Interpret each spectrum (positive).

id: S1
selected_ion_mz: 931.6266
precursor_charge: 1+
227.1434 ... 0.022
319.2401 ... 0.024
337.2517 ... 0.174 = C24H33O+
338.2548 ... 0.036
412.2842 ... 0.770 = C29H36N2+•
413.2875 ... 0.209
414.2897 ... 0.035
430.2948 ... 0.612 = C29H38N2O+•
431.2977 ... 0.163
432.3004 ... 0.030
448.3059 ... 0.384 = C29H40N2O2+•
449.3094 ... 0.108
450.3123 ... 0.026
466.3160 ... 1.000 = C29H42N2O3+•
467.3195 ... 0.272
468.3242 ... 0.048
931.6260 ... 0.284 = C52H87N2O12+ (precursor)
-> The ion is C52H87N2O12+. Class: Steroids and steroid derivatives. Estimated probability 1.00. tR 3.4 min.

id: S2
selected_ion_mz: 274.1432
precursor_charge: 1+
84.0755 ... 0.010
86.0890 ... 0.032
107.0389 ... 0.010
123.0401 ... 0.029
133.0624 ... 0.010
134.0919 ... 0.010
147.0455 ... 0.031
149.0574 ... 0.011
152.1023 ... 0.033
171.0408 ... 0.036
189.0195 ... 0.012
189.0547 ... 0.300 = C11H9O3+ (loss of C5H11N)
190.0385 ... 0.018
190.0558 ... 0.034
213.1262 ... 0.013 = C15H17O+ (loss of CH3NO2)
235.0932 ... 0.012
235.1096 ... 0.015
246.0768 ... 0.011
261.1359 ... 0.011
262.1437 ... 0.010
272.1949 ... 0.010
274.1430 ... 1.000 = C16H20NO3+ (precursor)
-> The ion is C16H20NO3+. Estimated probability 0.95. tR 3.2 min.

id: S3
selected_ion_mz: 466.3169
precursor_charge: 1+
158.0779 ... 0.046
199.1427 ... 0.031
201.1589 ... 0.042
208.0631 ... 0.041
209.1311 ... 0.031 = C16H17+
227.1414 ... 0.059 = C16H19O+
229.1564 ... 0.028
241.1897 ... 0.028
319.2427 ... 0.103
320.2463 ... 0.031
337.2519 ... 0.311 = C24H33O+
338.2541 ... 0.083
339.2680 ... 0.068
412.2837 ... 1.000 = C26H38NO3+ (loss of 3 H2O)
413.2881 ... 0.313
414.2897 ... 0.044
430.2962 ... 0.436
431.2975 ... 0.102
448.3042 ... 0.119 = C26H42NO5+ (loss of H2O)
449.3129 ... 0.032
464.2817 ... 0.214
466.3144 ... 0.080 = C26H44NO6+ (precursor)
-> C26H43NO6, seen as [M+H]+. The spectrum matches glycocholic acid, CC(CCC(=O)NCC(=O)O)C1CCC2C3C(O)CC4CC(O)CCC4(C)C3CC(O)C12C (MSI level 2). Class: Steroids and steroid derivatives. tR 3.4 min.

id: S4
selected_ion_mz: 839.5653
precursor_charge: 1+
355.2624 ... 0.114 = C24H35O2+
356.2653 ... 0.057
373.2737 ... 0.084
374.2784 ... 0.047
426.3228 ... 0.024
427.3258 ... 0.032
431.2769 ... 1.000 = C26H39O5+
432.2800 ... 0.248
433.2834 ... 0.037
449.2868 ... 0.038
632.4107 ... 0.055
632.9135 ... 0.051
633.4142 ... 0.022
839.5637 ... 0.198 = C48H80NaO10+ (precursor)
-> The ion is C48H80NaO10+. Class: Steroids and steroid derivatives. Estimated probability 1.00. tR 3.7 min.

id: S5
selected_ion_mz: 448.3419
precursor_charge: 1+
86.0937 ... 0.044
110.0655 ... 0.060
139.0456 ... 0.061
156.0761 ... 0.041
179.0637 ... 0.047
201.0321 ... 0.040
205.0153 ... 0.039
207.0536 ... 0.041
251.1408 ... 0.053
254.1064 ... 0.048
301.1560 ... 0.049
321.1530 ... 0.048
349.1690 ... 0.040
372.4519 ... 0.049
399.9326 ... 0.049
430.3303 ... 1.000 = C27H44NO3+ (loss of H2O)
431.3354 ... 0.382
432.3444 ... 0.119
441.1390 ... 0.049
441.2184 ... 0.044
446.2342 ... 0.079
448.3419 ... 0.188 = C27H46NO4+ (precursor)
-> The ion is C27H46NO4+. Class: Steroids and steroid derivatives. Estimated probability 0.98. tR 3.0 min.

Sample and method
Species: Homo sapiens
MS platform: maXis
Clinical group: healthy
Material: feces
Project: DrugMetabolism
